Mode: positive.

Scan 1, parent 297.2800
57.0709 0.875 C4H9+, 69.0710 0.788 C5H9+
71.0866 0.514 C5H11+, 81.0710 0.453 C6H9+
83.0863 0.903 C6H11+, 95.0863 0.800 C7H11+
97.1018 0.894 C7H13+, 109.1021 0.496 C8H13+
111.1177 0.469 C8H15+, 121.1022 0.590 C9H13+
135.1171 1.000 C10H15+, 149.1336 0.531 C11H17+
247.2426 0.759 C18H31+ loss of CH6O2, 283.0312 0.676
ID: Ion formula C19H37O2+; adduct and structure open. Class: Fatty Acyls. Confidence 1.00. Elutes at 8.7 min.

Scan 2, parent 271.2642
55.0554 0.101 C4H7+, 57.0710 0.472 C4H9+
69.0709 0.232 C5H9+, 71.0865 0.317 C5H11+
81.0707 0.077 C6H9+, 83.0863 0.151 C6H11+
85.1020 0.165 C6H13+, 95.0863 0.069 C7H11+
97.0655 0.072 C6H9O+, 97.1017 0.132 C7H13+
103.0759 0.401 C5H11O2+, 117.0915 0.218 C6H13O2+
135.1172 0.063 C10H15+, 271.2632 1.000 C17H35O2+ (precursor)
ID: Ion C17H35O2+, likely [M+H]+ of C17H34O2; structure open. Class: Fatty Acyls. Confidence 0.99. Elutes at 8.6 min.
Possible structures for C17H34O2 [M+H]+ (probability): Methyl hexadecanoate, CCCCCCCCCCCCCCCC(=O)OC, p=38% | other, p=62%

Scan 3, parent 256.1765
89.0605 1.000 C4H9O2+ (*CCOCCO), 107.0708 0.030
133.0863 0.626 C6H13O3+ (*CCOCCOCCO), 177.1125 0.061 C8H17O4+ (*CCOCCOCCOCCO)
214.9236 0.042, 239.1484 0.327
ID: Best structure, with high confidence: pentaethylene glycol, OCCOCCOCCOCCOCCO (C10H22O6, [M+NH4]+). Class: Organooxygen compounds. Confidence 0.91. Elutes at 8.7 min.
Possible structures for C10H22O6 [M+NH4]+ (probability): pentaethylene glycol, OCCOCCOCCOCCOCCO, p=91% | other, p=9%

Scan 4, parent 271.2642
55.0553 0.134 C4H7+, 57.0710 0.537 C4H9+
69.0708 0.220 C5H9+, 71.0865 0.294 C5H11+
81.0708 0.071 C6H9+, 83.0863 0.169 C6H11+
85.1020 0.144 C6H13+, 95.0861 0.102 C7H11+
97.0655 0.069 C6H9O+, 97.1017 0.135 C7H13+
103.0759 0.406 C5H11O2+, 117.0914 0.215 C6H13O2+
131.1070 0.072 C7H15O2+, 271.2632 1.000 C17H35O2+ (precursor)
ID: Ion C17H35O2+, likely [M+H]+ of C17H34O2; structure open. Class: Fatty Acyls. Confidence 0.99. Elutes at 8.6 min.
Possible structures for C17H34O2 [M+H]+ (probability): Methyl hexadecanoate, CCCCCCCCCCCCCCCC(=O)OC, p=38% | other, p=62%

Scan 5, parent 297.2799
57.0709 0.744 C4H9+, 69.0709 1.000 C5H9+
71.0865 0.589 C5H11+, 81.0708 0.721 C6H9+
83.0865 0.982 C6H11+, 95.0864 0.836 C7H11+
97.1018 0.915 C7H13+, 109.1019 0.502 C8H13+
111.1178 0.602 C8H15+, 121.1018 0.860 C9H13+
135.1173 0.833 C10H15+, 149.1330 0.596 C11H17+
163.1483 0.675 C12H19+, 247.2419 0.930
ID: Ion formula C19H37O2+; adduct and structure open. Class: Fatty Acyls. Confidence 1.00. Elutes at 8.8 min.

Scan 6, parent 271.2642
55.0553 0.091 C4H7+, 57.0710 0.531 C4H9+
69.0709 0.206 C5H9+, 71.0865 0.292 C5H11+
81.0706 0.094 C6H9+, 83.0864 0.190 C6H11+
85.1020 0.179 C6H13+, 89.0606 0.075
97.1018 0.113 C7H13+, 103.0759 0.346 C5H11O2+
117.0915 0.209 C6H13O2+, 121.1013 0.071 C9H13+
131.1071 0.085 C7H15O2+, 271.2632 1.000 C17H35O2+ (precursor)
ID: Ion C17H35O2+, likely [M+H]+ of C17H34O2; structure open. Class: Fatty Acyls. Confidence 0.99. Elutes at 8.7 min.
Possible structures for C17H34O2 [M+H]+ (probability): Methyl hexadecanoate, CCCCCCCCCCCCCCCC(=O)OC, p=38% | other, p=62%

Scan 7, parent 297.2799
57.0709 0.602 C4H9+, 69.0707 1.000 C5H9+
71.0864 0.559 C5H11+, 81.0707 0.580 C6H9+
83.0864 0.704 C6H11+, 95.0863 0.614 C7H11+
97.1019 0.788 C7H13+, 109.1016 0.514 C8H13+
111.1175 0.604 C8H15+, 121.1015 0.860 C9H13+
135.1174 0.790 C10H15+, 247.2418 0.877
265.2528 0.490, 283.0299 0.736
ID: Ion formula C19H37O2+; adduct and structure open. Class: Fatty Acyls. Confidence 1.00. Elutes at 8.5 min.

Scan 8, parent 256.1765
73.0506 0.041, 89.0605 1.000 C4H9O2+ (*CCOCCO)
133.0860 0.664 C6H13O3+ (*CCOCCOCCO), 142.9175 0.047
177.1127 0.069 C8H17O4+ (*CCOCCOCCOCCO), 214.9247 0.078
239.1494 0.396 C10H23O6+ loss of NH3
ID: Best structure, with high confidence: pentaethylene glycol, OCCOCCOCCOCCOCCO (C10H22O6, [M+NH4]+). Class: Organooxygen compounds. Confidence 0.90. Elutes at 8.7 min.
Possible structures for C10H22O6 [M+NH4]+ (probability): pentaethylene glycol, OCCOCCOCCOCCOCCO, p=90% | other, p=10%

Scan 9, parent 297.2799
57.0709 0.544 C4H9+, 69.0708 0.815 C5H9+
71.0865 0.472 C5H11+, 81.0707 0.600 C6H9+
83.0864 0.973 C6H11+, 95.0863 0.555 C7H11+
97.1017 0.858 C7H13+, 111.1173 0.427 C8H15+
121.1015 0.645 C9H13+, 135.1169 1.000 C10H15+
149.1336 0.738 C11H17+, 163.1482 0.484 C12H19+
247.2421 0.629, 281.0518 0.511
ID: Ion formula C19H37O2+; adduct and structure open. Class: Fatty Acyls. Confidence 1.00. Elutes at 8.7 min.

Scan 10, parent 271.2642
55.0554 0.106 C4H7+, 57.0710 0.539 C4H9+
69.0709 0.177 C5H9+, 71.0865 0.300 C5H11+
81.0706 0.084 C6H9+, 83.0863 0.192 C6H11+
85.1020 0.140 C6H13+, 95.0863 0.093 C7H11+
97.0654 0.070 C6H9O+, 97.1019 0.123 C7H13+
103.0759 0.380 C5H11O2+, 117.0914 0.227 C6H13O2+
131.1066 0.070 C7H15O2+, 271.2632 1.000 C17H35O2+ (precursor)
ID: Ion C17H35O2+, likely [M+H]+ of C17H34O2; structure open. Class: Fatty Acyls. Confidence 0.99. Elutes at 8.8 min.
Possible structures for C17H34O2 [M+H]+ (probability): Methyl hexadecanoate, CCCCCCCCCCCCCCCC(=O)OC, p=38% | other, p=62%

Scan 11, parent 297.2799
57.0712 0.566 C4H9+, 69.0709 0.790 C5H9+
71.0866 0.585 C5H11+, 81.0710 0.570 C6H9+
83.0865 0.888 C6H11+, 95.0866 0.654 C7H11+
97.1019 1.000 C7H13+, 109.1022 0.497 C8H13+
111.1178 0.424 C8H15+, 121.1016 0.808 C9H13+
135.1169 0.920 C10H15+, 149.1336 0.536 C11H17+
247.2416 0.816, 283.0314 0.538
ID: Ion formula C19H37O2+; adduct and structure open. Class: Fatty Acyls. Confidence 1.00. Elutes at 8.6 min.

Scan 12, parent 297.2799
57.0709 0.537 C4H9+, 69.0708 0.748 C5H9+
71.0865 0.446 C5H11+, 81.0710 0.641 C6H9+
83.0864 0.592 C6H11+, 95.0862 0.662 C7H11+
97.1017 0.798 C7H13+, 107.0861 0.502 C8H11+
109.1018 0.473 C8H13+, 121.1016 0.702 C9H13+
135.1168 1.000 C10H15+, 149.1327 0.535 C11H17+
247.2417 0.729, 281.0524 0.487
ID: Ion formula C19H37O2+; adduct and structure open. Class: Fatty Acyls. Confidence 1.00. Elutes at 8.6 min.

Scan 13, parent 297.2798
57.0709 0.849 C4H9+, 69.0710 0.915 C5H9+
71.0864 0.239 C5H11+, 81.0707 0.608 C6H9+
83.0865 0.835 C6H11+, 95.0862 0.708 C7H11+
97.1018 0.744 C7H13+, 109.1018 0.525 C8H13+
121.1017 0.892 C9H13+, 123.1174 0.237 C9H15+
135.1170 1.000 C10H15+, 149.1326 0.760 C11H17+
247.2412 0.741, 283.0310 0.501
ID: Ion formula C19H37O2+; adduct and structure open. Class: Fatty Acyls. Confidence 1.00. Elutes at 8.7 min.

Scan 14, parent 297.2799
57.0709 0.768 C4H9+, 69.0709 0.693 C5H9+
71.0867 0.395 C5H11+, 81.0709 0.477 C6H9+
83.0864 0.664 C6H11+, 95.0867 0.623 C7H11+
97.1018 1.000 C7H13+, 109.1023 0.390 C8H13+
121.1018 0.605 C9H13+, 135.1166 0.832
149.1334 0.528 C11H17+, 247.2422 0.828
281.0521 0.223, 283.0320 0.436
ID: Ion formula C19H37O2+; adduct and structure open. Class: Fatty Acyls. Confidence 1.00. Elutes at 8.7 min.

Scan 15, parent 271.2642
55.0553 0.110 C4H7+, 57.0710 0.467 C4H9+
69.0709 0.188 C5H9+, 71.0865 0.289 C5H11+
73.0658 0.073 C4H9O+, 83.0864 0.157 C6H11+
85.1020 0.170 C6H13+, 95.0863 0.086 C7H11+
97.1019 0.130 C7H13+, 103.0759 0.354 C5H11O2+
117.0915 0.201 C6H13O2+, 131.1072 0.072 C7H15O2+
135.1169 0.066 C10H15+, 271.2633 1.000 C17H35O2+ (precursor)
ID: Ion C17H35O2+, likely [M+H]+ of C17H34O2; structure open. Class: Fatty Acyls. Confidence 0.99. Elutes at 8.8 min.
Possible structures for C17H34O2 [M+H]+ (probability): Methyl hexadecanoate, CCCCCCCCCCCCCCCC(=O)OC, p=38% | other, p=62%

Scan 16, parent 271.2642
55.0553 0.102 C4H7+, 57.0710 0.491 C4H9+
69.0709 0.196 C5H9+, 71.0865 0.243 C5H11+
81.0708 0.078 C6H9+, 83.0863 0.172 C6H11+
85.1020 0.151 C6H13+, 89.0604 0.057
95.0863 0.085 C7H11+, 97.1018 0.120 C7H13+
103.0760 0.334 C5H11O2+, 117.0914 0.196 C6H13O2+
131.1068 0.062 C7H15O2+, 271.2632 1.000 C17H35O2+ (precursor)
ID: Ion C17H35O2+, likely [M+H]+ of C17H34O2; structure open. Class: Fatty Acyls. Confidence 0.99. Elutes at 8.7 min.
Possible structures for C17H34O2 [M+H]+ (probability): Methyl hexadecanoate, CCCCCCCCCCCCCCCC(=O)OC, p=38% | other, p=62%

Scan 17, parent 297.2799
57.0709 0.635 C4H9+, 69.0708 1.000 C5H9+
81.0708 0.918 C6H9+, 83.0864 0.893 C6H11+
93.0708 0.510 C7H9+, 95.0862 0.863 C7H11+
97.1019 0.916 C7H13+, 109.1019 0.480 C8H13+
111.1175 0.609 C8H15+, 121.1016 0.805 C9H13+
135.1168 0.988 C10H15+, 149.1329 0.577 C11H17+
247.2417 0.926, 283.0309 0.638
ID: Ion formula C19H37O2+; adduct and structure open. Class: Fatty Acyls. Confidence 1.00. Elutes at 8.6 min.

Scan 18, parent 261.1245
70.0661 1.000 C4H8N+ pyrrolinium (proline/pyrrolidine immonium), 98.0609 0.098 C5H8NO+
103.0974 0.080, 107.0497 0.091 C7H7O+ hydroxybenzyl
122.1254 0.076, 136.0760 0.956 C8H10NO+ tyrosine immonium
155.0816 0.106 C7H11N2O2+ (*C1N=C(O)C2CCCN2C1=O)
ID: [M+H]+, C14H16N2O3, O=C1C(Cc2ccc(O)cc2)N=C(O)C2CCCN12, cyclo(tyrosyl-prolyl) [level 2]. Class: Organic acids and derivatives / Carboxylic acids and derivatives. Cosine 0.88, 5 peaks. Elutes at 8.6 min.

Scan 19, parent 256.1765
89.0604 1.000 C4H9O2+ (*CCOCCO), 133.0862 0.618 C6H13O3+ (*CCOCCOCCO)
177.1122 0.071, 232.9284 0.044
239.1486 0.368
ID: Best structure, with high confidence: pentaethylene glycol, OCCOCCOCCOCCOCCO (C10H22O6, [M+NH4]+). Class: Organooxygen compounds. Confidence 0.91. Elutes at 8.7 min.
Possible structures for C10H22O6 [M+NH4]+ (probability): pentaethylene glycol, OCCOCCOCCOCCOCCO, p=91% | other, p=9%

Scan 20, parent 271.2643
55.0553 0.111 C4H7+, 57.0710 0.520 C4H9+
69.0709 0.211 C5H9+, 71.0865 0.271 C5H11+
81.0706 0.083 C6H9+, 83.0864 0.181 C6H11+
85.1020 0.163 C6H13+, 95.0863 0.086 C7H11+
97.1018 0.134 C7H13+, 103.0759 0.371 C5H11O2+
117.0915 0.214 C6H13O2+, 131.1069 0.067 C7H15O2+
135.1170 0.068 C10H15+, 271.2632 1.000 C17H35O2+ (precursor)
ID: Ion C17H35O2+, likely [M+H]+ of C17H34O2; structure open. Class: Fatty Acyls. Confidence 0.99. Elutes at 8.7 min.
Possible structures for C17H34O2 [M+H]+ (probability): Methyl hexadecanoate, CCCCCCCCCCCCCCCC(=O)OC, p=38% | other, p=62%

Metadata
Source: Streptomyces coelicolor
MS platform: Diones UltiMate 3000
Preparation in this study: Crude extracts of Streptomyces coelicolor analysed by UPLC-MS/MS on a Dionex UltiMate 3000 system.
Dataset: Streptomyces data August 2019
Repository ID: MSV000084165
